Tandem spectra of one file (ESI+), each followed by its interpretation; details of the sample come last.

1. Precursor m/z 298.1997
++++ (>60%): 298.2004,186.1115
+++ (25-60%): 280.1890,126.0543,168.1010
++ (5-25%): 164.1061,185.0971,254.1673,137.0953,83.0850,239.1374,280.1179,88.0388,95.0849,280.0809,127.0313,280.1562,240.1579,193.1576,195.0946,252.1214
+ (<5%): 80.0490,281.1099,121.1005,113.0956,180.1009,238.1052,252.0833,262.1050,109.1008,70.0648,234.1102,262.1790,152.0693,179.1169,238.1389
Composition C16H28NO4+; not identified further. Confidence 1.00. Retention 2.1 min.
Assigned peaks: 70.0648 C4H8N+; 80.0490 C5H6N+; 83.0850 C6H11+; 88.0388 C3H6NO2+; 95.0849 C7H11+; 109.1008 C8H13+; 113.0956 C7H13O+; 126.0543 C6H8NO2+; 137.0953 C9H13O+; 152.0693 C8H10NO2+; 164.1061 C10H14NO+; 168.1010 C9H14NO2+; 180.1009 C10H14NO2+; 186.1115 C9H16NO3+; 193.1576 C13H21O+; 240.1579 C13H22NO3+; 262.1790 C16H24NO2+; 280.1890 C16H26NO3+; 298.2004 C16H28NO4+ (precursor)

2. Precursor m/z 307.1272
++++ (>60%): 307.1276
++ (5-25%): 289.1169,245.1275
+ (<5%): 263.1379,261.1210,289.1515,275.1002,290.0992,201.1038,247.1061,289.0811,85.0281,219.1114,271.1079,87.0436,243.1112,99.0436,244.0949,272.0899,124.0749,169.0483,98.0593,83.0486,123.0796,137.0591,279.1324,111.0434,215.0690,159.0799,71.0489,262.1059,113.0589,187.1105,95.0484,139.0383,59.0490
Composition C15H19N2O5+; not identified further. Confidence 1.00. Retention 2.1 min.
Assigned peaks: 59.0490 C3H7O+; 71.0489 C4H7O+; 83.0486 C5H7O+; 85.0281 C4H5O2+; 87.0436 C4H7O2+; 95.0484 C6H7O+; 98.0593 C5H8NO+; 99.0436 C5H7O2+; 111.0434 C6H7O2+; 113.0589 C6H9O2+; 123.0796 C8H11O+; 124.0749 C7H10NO+; 137.0591 C8H9O2+; 139.0383 C7H7O3+; 159.0799 C11H11O+; 169.0483 C8H9O4+; 187.1105 C13H15O+; 215.0690 C13H11O3+; 219.1114 C12H15N2O2+; 243.1112 C14H15N2O2+; 244.0949 C14H14NO3+; 245.1275 C14H17N2O2+; 247.1061 C13H15N2O3+; 261.1210 C14H17N2O3+; 262.1059 C14H16NO4+; 263.1379 C14H19N2O3+; 272.0899 C15H14NO4+; 275.1002 C14H15N2O4+; 279.1324 C14H19N2O4+; 289.1169 C15H17N2O4+; 307.1276 C15H19N2O5+ (precursor)

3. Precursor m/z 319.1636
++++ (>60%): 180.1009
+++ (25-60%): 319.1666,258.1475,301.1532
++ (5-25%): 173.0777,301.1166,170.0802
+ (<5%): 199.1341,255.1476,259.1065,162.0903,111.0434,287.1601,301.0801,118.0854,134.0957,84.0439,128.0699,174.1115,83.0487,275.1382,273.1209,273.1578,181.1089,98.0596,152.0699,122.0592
Likely formula C17H22N2O4 ([M+H]+, ion C17H23N2O4+). Class: Pyrroles. Confidence 0.87. Retention 2.1 min.
Possible structures for C17H22N2O4 [M+H]+ (probability): Cc1c(C(=O)O)[nH]c(C(C)(C)c2[nH]c(C(=O)O)c(C)c2C)c1C 0.15; none of these 0.85
Assigned peaks: 170.0802 C8H12NO3+; 180.1009 C10H14NO2+; 255.1476 C16H19N2O+; 258.1475 C16H20NO2+; 259.1065 C14H15N2O3+; 301.1532 C17H21N2O3+; 319.1666 C17H23N2O4+ (precursor)

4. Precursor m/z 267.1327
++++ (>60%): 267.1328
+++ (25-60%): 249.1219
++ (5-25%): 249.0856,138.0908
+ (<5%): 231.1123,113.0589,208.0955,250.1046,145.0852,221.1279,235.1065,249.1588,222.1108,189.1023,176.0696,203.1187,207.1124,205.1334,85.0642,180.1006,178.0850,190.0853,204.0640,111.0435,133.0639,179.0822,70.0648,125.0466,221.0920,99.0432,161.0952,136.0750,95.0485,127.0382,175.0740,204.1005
Composition C13H19N2O4+; not identified further. Confidence 0.95. Retention 2.1 min.
Assigned peaks: 70.0648 C4H8N+; 85.0642 C5H9O+; 95.0485 C6H7O+; 99.0432 C5H7O2+; 111.0435 C6H7O2+; 113.0589 C6H9O2+; 127.0382 C6H7O3+; 133.0639 C9H9O+; 136.0750 C8H10NO+; 138.0908 C8H12NO+; 145.0852 C7H13O3+; 161.0952 C11H13O+; 175.0740 C11H11O2+; 176.0696 C10H10NO2+; 178.0850 C10H12NO2+; 180.1006 C10H14NO2+; 190.0853 C11H12NO2+; 204.0640 C11H10NO3+; 204.1005 C12H14NO2+; 207.1124 C11H15N2O2+; 208.0955 C11H14NO3+; 221.1279 C12H17N2O2+; 222.1108 C12H16NO3+; 231.1123 C13H15N2O2+; 235.1065 C12H15N2O3+; 249.1219 C13H17N2O3+; 267.1328 C13H19N2O4+ (precursor)

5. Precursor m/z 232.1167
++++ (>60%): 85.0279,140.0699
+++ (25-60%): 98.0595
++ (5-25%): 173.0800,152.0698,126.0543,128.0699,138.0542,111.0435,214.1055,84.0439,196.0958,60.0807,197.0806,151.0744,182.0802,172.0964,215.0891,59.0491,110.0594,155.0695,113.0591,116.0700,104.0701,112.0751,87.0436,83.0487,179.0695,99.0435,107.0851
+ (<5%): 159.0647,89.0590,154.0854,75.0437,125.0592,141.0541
Composition C10H18NO5+; not identified further. Confidence 1.00. Retention 2.1 min.
Assigned peaks: 59.0491 C3H7O+; 60.0807 C3H10N+; 75.0437 C3H7O2+; 83.0487 C5H7O+; 84.0439 C4H6NO+; 85.0279 C4H5O2+; 87.0436 C4H7O2+; 89.0590 C4H9O2+; 98.0595 C5H8NO+; 99.0435 C5H7O2+; 104.0701 C4H10NO2+; 107.0851 C8H11+; 110.0594 C6H8NO+; 111.0435 C6H7O2+; 112.0751 C6H10NO+; 113.0591 C6H9O2+; 116.0700 C5H10NO2+; 125.0592 C7H9O2+; 126.0543 C6H8NO2+; 128.0699 C6H10NO2+; 138.0542 C7H8NO2+; 140.0699 C7H10NO2+; 141.0541 C7H9O3+; 151.0744 C9H11O2+; 152.0698 C8H10NO2+; 154.0854 C8H12NO2+; 155.0695 C8H11O3+; 159.0647 C7H11O4+; 172.0964 C8H14NO3+; 173.0800 C8H13O4+; 179.0695 C10H11O3+; 182.0802 C9H12NO3+; 196.0958 C10H14NO3+; 197.0806 C10H13O4+; 214.1055 C10H16NO4+

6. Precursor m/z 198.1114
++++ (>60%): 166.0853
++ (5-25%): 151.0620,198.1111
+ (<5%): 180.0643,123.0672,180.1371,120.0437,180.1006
Composition C10H16NO3+; not identified further. Confidence 1.00. Retention 2.2 min.
Assigned peaks: 151.0620 C8H9NO2+•; 166.0853 C9H12NO2+; 198.1111 C10H16NO3+ (precursor)

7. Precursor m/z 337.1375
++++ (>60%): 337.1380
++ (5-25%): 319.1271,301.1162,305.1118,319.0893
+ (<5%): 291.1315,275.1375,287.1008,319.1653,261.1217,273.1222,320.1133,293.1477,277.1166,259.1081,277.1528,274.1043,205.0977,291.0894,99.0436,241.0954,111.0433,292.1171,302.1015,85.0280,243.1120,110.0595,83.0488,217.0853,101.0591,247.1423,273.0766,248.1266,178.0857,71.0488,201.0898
Ion formula probably C16H21N2O6+. Confidence 0.85. Retention 2.2 min.
Assigned peaks: 71.0488 C4H7O+; 83.0488 C5H7O+; 85.0280 C4H5O2+; 99.0436 C5H7O2+; 101.0591 C5H9O2+; 110.0595 C6H8NO+; 111.0433 C6H7O2+; 178.0857 C10H12NO2+; 201.0898 C13H13O2+; 217.0853 C13H13O3+; 241.0954 C14H13N2O2+; 243.1120 C14H15N2O2+; 247.1423 C14H19N2O2+; 248.1266 C14H18NO3+; 261.1217 C14H17N2O3+; 273.1222 C15H17N2O3+; 275.1375 C15H19N2O3+; 277.1166 C14H17N2O4+; 287.1008 C15H15N2O4+; 291.1315 C15H19N2O4+; 292.1171 C15H18NO5+; 293.1477 C15H21N2O4+; 301.1162 C16H17N2O4+; 302.1015 C16H16NO5+; 305.1118 C15H17N2O5+; 319.1271 C16H19N2O5+; 337.1380 C16H21N2O6+ (precursor)

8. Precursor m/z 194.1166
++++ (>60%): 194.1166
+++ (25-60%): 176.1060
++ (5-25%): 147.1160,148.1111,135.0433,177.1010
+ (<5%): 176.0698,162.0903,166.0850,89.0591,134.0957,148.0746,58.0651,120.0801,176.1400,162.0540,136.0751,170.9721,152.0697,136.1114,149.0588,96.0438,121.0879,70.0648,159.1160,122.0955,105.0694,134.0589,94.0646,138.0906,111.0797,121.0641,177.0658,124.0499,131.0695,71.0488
Composition C11H16NO2+; not identified further. Confidence 1.00. Retention 2.2 min.
Assigned peaks: 58.0651 C3H8N+; 120.0801 C8H10N+; 134.0957 C9H12N+; 135.0433 C8H7O2+; 136.0751 C8H10NO+; 136.1114 C9H14N+; 148.0746 C9H10NO+; 148.1111 C10H14N+; 149.0588 C9H9O2+; 152.0697 C8H10NO2+; 162.0903 C10H12NO+; 166.0850 C9H12NO2+; 176.1060 C11H14NO+; 194.1166 C11H16NO2+ (precursor)

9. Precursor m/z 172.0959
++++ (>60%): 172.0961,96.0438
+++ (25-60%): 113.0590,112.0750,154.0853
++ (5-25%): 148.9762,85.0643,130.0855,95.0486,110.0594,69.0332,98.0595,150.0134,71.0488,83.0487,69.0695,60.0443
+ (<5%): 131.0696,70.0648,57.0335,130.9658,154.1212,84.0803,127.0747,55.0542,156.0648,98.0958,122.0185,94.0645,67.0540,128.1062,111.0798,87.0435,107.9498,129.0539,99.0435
Composition C8H14NO3+; not identified further. Confidence 0.99. Retention 2.2 min.
Assigned peaks: 55.0542 C4H7+; 57.0335 C3H5O+; 60.0443 C2H6NO+; 67.0540 C5H7+; 69.0332 C4H5O+; 69.0695 C5H9+; 70.0648 C4H8N+; 71.0488 C4H7O+; 83.0487 C5H7O+; 84.0803 C5H10N+; 85.0643 C5H9O+; 94.0645 C6H8N+; 95.0486 C6H7O+; 96.0438 C5H6NO+; 98.0595 C5H8NO+; 98.0958 C6H12N+; 110.0594 C6H8NO+; 111.0798 C7H11O+; 112.0750 C6H10NO+; 113.0590 C6H9O2+; 127.0747 C7H11O2+; 128.1062 C7H14NO+; 130.0855 C6H12NO2+; 131.0696 C6H11O3+; 154.0853 C8H12NO2+; 156.0648 C7H10NO3+; 172.0961 C8H14NO3+ (precursor)

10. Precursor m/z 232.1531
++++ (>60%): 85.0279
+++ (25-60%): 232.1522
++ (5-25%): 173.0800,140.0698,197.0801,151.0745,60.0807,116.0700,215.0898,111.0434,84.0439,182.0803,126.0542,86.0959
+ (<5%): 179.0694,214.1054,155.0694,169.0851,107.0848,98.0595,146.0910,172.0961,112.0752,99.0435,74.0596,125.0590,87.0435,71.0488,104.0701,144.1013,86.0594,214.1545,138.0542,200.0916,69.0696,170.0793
[M+H]+ of CAR 4:0, C11H21NO4 (rule-based lipid annotation). The spectrum gives chain length, not branching or attachment site. Retention 2.2 min.
Assigned peaks: 60.0807 C3H10N+; 84.0439 C4H6NO+; 85.0279 C4H5O2+; 86.0959 C5H12N+; 98.0595 C5H8NO+; 107.0848 C8H11+; 111.0434 C6H7O2+; 116.0700 C5H10NO2+; 126.0542 C6H8NO2+; 151.0745 C9H11O2+; 155.0694 C8H11O3+; 169.0851 C9H13O3+; 173.0800 C8H13O4+; 232.1522 C11H22NO4+ (precursor)

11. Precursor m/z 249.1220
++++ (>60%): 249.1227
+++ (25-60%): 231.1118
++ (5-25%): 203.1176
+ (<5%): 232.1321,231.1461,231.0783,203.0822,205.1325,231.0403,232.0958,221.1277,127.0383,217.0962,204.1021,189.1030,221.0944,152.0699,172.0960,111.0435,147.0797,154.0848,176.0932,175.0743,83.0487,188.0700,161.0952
Composition C13H17N2O3+; not identified further. Confidence 0.92. Retention 2.2 min.
Assigned peaks: 127.0383 C6H7O3+; 203.1176 C12H15N2O+; 205.1325 C12H17N2O+; 217.0962 C12H13N2O2+; 221.1277 C12H17N2O2+; 231.1118 C13H15N2O2+; 232.0958 C13H14NO3+; 249.1227 C13H17N2O3+ (precursor)

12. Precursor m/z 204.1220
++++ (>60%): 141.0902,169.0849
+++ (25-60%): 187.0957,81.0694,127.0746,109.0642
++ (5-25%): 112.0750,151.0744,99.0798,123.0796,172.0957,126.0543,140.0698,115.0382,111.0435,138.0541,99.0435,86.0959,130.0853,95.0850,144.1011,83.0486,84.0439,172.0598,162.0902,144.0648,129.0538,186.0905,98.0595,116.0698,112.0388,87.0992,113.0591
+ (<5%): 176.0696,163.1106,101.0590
Composition C9H18NO4+; not identified further. Confidence 1.00. Retention 2.2 min.
Assigned peaks: 81.0694 C6H9+; 83.0486 C5H7O+; 95.0850 C7H11+; 99.0435 C5H7O2+; 99.0798 C6H11O+; 101.0590 C5H9O2+; 109.0642 C7H9O+; 111.0435 C6H7O2+; 113.0591 C6H9O2+; 115.0382 C5H7O3+; 123.0796 C8H11O+; 127.0746 C7H11O2+; 129.0538 C6H9O3+; 141.0902 C8H13O2+; 151.0744 C9H11O2+; 169.0849 C9H13O3+; 172.0957 C8H14NO3+; 187.0957 C9H15O4+

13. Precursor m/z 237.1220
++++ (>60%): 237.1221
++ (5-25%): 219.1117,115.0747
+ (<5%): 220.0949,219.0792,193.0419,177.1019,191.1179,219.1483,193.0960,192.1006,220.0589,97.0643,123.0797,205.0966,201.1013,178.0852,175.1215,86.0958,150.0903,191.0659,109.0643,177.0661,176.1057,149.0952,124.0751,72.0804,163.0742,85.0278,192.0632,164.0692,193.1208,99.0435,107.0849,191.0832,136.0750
Composition C12H17N2O3+; not identified further. Confidence 0.99. Retention 2.2 min.
Assigned peaks: 72.0804 C4H10N+; 85.0278 C4H5O2+; 86.0958 C5H12N+; 97.0643 C6H9O+; 99.0435 C5H7O2+; 107.0849 C8H11+; 109.0643 C7H9O+; 115.0747 C6H11O2+; 123.0797 C8H11O+; 124.0751 C7H10NO+; 136.0750 C8H10NO+; 149.0952 C10H13O+; 150.0903 C9H12NO+; 163.0742 C10H11O2+; 164.0692 C9H10NO2+; 175.1215 C11H15N2+; 176.1057 C11H14NO+; 177.1019 C10H13N2O+; 178.0852 C10H12NO2+; 192.1006 C11H14NO2+; 193.0960 C10H13N2O2+; 201.1013 C12H13N2O+; 205.0966 C11H13N2O2+; 219.1117 C12H15N2O2+; 220.0949 C12H14NO3+; 237.1221 C12H17N2O3+ (precursor)

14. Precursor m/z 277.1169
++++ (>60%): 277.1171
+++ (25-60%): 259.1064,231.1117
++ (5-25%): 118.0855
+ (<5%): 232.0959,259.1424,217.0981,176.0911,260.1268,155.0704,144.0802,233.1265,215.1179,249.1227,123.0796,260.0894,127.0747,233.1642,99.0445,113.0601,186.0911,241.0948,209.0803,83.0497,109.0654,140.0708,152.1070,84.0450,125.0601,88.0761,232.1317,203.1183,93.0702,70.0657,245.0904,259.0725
Composition C14H17N2O4+; not identified further. Confidence 1.00. Retention 2.2 min.
Assigned peaks: 118.0855 C5H12NO2+; 144.0802 C10H10N+; 155.0704 C8H11O3+; 231.1117 C13H15N2O2+; 232.0959 C13H14NO3+; 233.1265 C13H17N2O2+; 259.1064 C14H15N2O3+; 277.1171 C14H17N2O4+ (precursor)

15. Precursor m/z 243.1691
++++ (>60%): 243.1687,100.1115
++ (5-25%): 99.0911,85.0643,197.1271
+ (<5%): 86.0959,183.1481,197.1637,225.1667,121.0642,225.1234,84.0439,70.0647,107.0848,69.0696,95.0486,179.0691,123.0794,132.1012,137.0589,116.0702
Likely formula C12H22N2O3 ([M+H]+, ion C12H23N2O3+). Class: Carboxylic acids and derivatives. Confidence 0.98. Retention 2.2 min.
Assigned peaks: 85.0643 C5H9O+; 86.0959 C5H12N+; 99.0911 C5H11N2+; 100.1115 C6H14N+; 183.1481 C10H19N2O+; 197.1271 C10H17N2O2+; 197.1637 C11H21N2O+; 243.1687 C12H23N2O3+ (precursor)

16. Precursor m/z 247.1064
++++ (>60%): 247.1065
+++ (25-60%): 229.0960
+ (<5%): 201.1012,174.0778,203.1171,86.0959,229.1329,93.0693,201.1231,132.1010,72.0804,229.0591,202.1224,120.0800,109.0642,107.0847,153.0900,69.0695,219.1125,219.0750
Composition C13H15N2O3+; not identified further. Confidence 1.00. Retention 2.3 min.
Assigned peaks: 93.0693 C7H9+; 201.1012 C12H13N2O+; 203.1171 C12H15N2O+; 229.0960 C13H13N2O2+; 247.1065 C13H15N2O3+ (precursor)

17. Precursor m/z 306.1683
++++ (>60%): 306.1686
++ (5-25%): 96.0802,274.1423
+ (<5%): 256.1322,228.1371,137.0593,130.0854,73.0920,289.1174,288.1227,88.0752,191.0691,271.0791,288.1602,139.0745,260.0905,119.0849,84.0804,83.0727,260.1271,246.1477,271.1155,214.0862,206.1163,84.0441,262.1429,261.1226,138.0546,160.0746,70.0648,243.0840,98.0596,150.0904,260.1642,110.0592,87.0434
Likely formula C17H23NO4 ([M+H]+, ion C17H24NO4+). Confidence 0.85. Retention 2.3 min.
Possible structures for C17H23NO4 [M+H]+ (probability): COC1CC=C2CCN3CCCC4(O)COC(=O)C=C4C23C1 0.13; none of these 0.87
Assigned peaks: 70.0648 C4H8N+; 84.0441 C4H6NO+; 84.0804 C5H10N+; 87.0434 C4H7O2+; 88.0752 C4H10NO+; 96.0802 C6H10N+; 98.0596 C5H8NO+; 110.0592 C6H8NO+; 119.0849 C9H11+; 130.0854 C6H12NO2+; 137.0593 C8H9O2+; 138.0546 C7H8NO2+; 139.0745 C8H11O2+; 150.0904 C9H12NO+; 160.0746 C10H10NO+; 191.0691 C11H11O3+; 206.1163 C12H16NO2+; 228.1371 C15H18NO+; 246.1477 C15H20NO2+; 256.1322 C16H18NO2+; 260.1271 C15H18NO3+; 262.1429 C15H20NO3+; 274.1423 C16H20NO3+; 306.1686 C17H24NO4+ (precursor)

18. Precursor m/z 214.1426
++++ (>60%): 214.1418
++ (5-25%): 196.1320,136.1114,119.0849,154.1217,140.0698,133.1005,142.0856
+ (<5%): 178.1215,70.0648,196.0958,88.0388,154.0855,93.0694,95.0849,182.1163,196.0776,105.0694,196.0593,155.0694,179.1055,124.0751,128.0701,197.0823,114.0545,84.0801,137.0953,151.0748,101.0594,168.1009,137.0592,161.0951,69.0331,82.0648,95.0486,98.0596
Composition C11H20NO3+; not identified further. Confidence 1.00. Retention 2.3 min.
Assigned peaks: 69.0331 C4H5O+; 70.0648 C4H8N+; 82.0648 C5H8N+; 84.0801 C5H10N+; 88.0388 C3H6NO2+; 93.0694 C7H9+; 95.0486 C6H7O+; 95.0849 C7H11+; 98.0596 C5H8NO+; 101.0594 C5H9O2+; 105.0694 C8H9+; 114.0545 C5H8NO2+; 119.0849 C9H11+; 124.0751 C7H10NO+; 128.0701 C6H10NO2+; 133.1005 C10H13+; 136.1114 C9H14N+; 137.0592 C8H9O2+; 137.0953 C9H13O+; 140.0698 C7H10NO2+; 142.0856 C7H12NO2+; 151.0748 C9H11O2+; 154.0855 C8H12NO2+; 154.1217 C9H16NO+; 155.0694 C8H11O3+; 161.0951 C11H13O+; 168.1009 C9H14NO2+; 178.1215 C11H16NO+; 179.1055 C11H15O2+; 182.1163 C10H16NO2+; 196.1320 C11H18NO2+; 214.1418 C11H20NO3+ (precursor)

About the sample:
Listed for the study as a whole: environmental samples, Synechococcus
MS platform: Q Exactive Plus
Preparation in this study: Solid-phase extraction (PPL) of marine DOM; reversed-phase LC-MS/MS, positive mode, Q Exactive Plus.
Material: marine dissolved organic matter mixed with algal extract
Method: positive mode MS2, Q Exactive Plus
Study: DOM Inter-Laboratory-LCMS-2021-Lab030
